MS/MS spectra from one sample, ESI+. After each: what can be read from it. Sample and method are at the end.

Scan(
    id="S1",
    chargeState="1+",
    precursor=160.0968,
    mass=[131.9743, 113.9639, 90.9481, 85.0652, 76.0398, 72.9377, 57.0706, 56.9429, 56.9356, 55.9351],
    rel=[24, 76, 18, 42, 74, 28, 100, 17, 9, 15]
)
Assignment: Main product ions: 85.0652 C5H9O+, 76.0398 C2H6NO2+, 57.0706 C4H9+. Ion C7H14NO3+, likely [M+H]+ of C7H13NO3; structure open. Estimated probability 0.98. Retention 86 s.
Ranked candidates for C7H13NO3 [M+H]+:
Gly-C5:0, CCCCC(=O)NCC(=O)O 30%
Isovalerylglycine, CC(C)CC(=O)NCC(=O)O 15%
2-methylbutyrylglycine, CCC(C)C(=O)NCC(=O)O 5%
something else 50%

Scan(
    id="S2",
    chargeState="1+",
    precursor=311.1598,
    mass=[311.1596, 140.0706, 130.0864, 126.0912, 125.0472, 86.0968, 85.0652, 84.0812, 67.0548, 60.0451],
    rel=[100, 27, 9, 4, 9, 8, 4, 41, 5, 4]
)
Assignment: Peaks explained: 140.0706 C7H10NO2+, 130.0864 C6H12NO2+, 86.0968 C5H12N+, 84.0812 C5H10N+. Ion C15H23N2O5+, likely [M+H]+ of C15H22N2O5; structure open. Likely class: Carboxylic acids and derivatives. Estimated probability 0.97. Retention 90 s.
Ranked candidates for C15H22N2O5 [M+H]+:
COc1cn(CCCCC(NC(C)=O)C(=O)O)c(C)cc1=O (in silico) 7%
CCc1c(O)c(=O)ccn1CCCCC(NC(C)=O)C(=O)O (in silico) 3%
something else 90%

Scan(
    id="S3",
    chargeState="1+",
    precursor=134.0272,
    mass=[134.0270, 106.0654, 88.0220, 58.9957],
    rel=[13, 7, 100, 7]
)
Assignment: Putatively Thiazolidine-4-carboxylic acid (C4H7NO2S, [M+H]+): O=C(O)C1CSCN1. Compound class: Organic acids and derivatives / Carboxylic acids and derivatives. Retention 155 s.

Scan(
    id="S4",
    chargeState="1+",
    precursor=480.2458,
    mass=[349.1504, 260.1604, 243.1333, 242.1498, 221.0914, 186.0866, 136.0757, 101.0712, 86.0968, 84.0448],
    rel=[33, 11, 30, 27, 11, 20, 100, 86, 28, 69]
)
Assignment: Ion C22H34N5O7+, likely [M+H]+ of C22H33N5O7; structure open. Estimated probability 0.99. Retention 165 s.
Ranked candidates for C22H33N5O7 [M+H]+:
CC(C)CC(NC(=O)C(CCC(N)=O)NC(=O)CNC(=O)C(N)Cc1ccc(O)cc1)C(=O)O (in silico) 17%
something else 83%

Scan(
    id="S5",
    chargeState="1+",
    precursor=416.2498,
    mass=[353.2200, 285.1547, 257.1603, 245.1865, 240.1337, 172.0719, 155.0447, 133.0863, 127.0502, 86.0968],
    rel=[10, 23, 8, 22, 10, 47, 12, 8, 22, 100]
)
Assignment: Ion C18H34N5O6+, likely [M+H]+ of C18H33N5O6; structure open. Likely class: Polypeptides. Estimated probability 0.99. Retention 190 s.

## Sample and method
Instrument: Q Exactive
Method: polar C18, positive mode, Q Exactive
Run type: pooled QC
Dataset: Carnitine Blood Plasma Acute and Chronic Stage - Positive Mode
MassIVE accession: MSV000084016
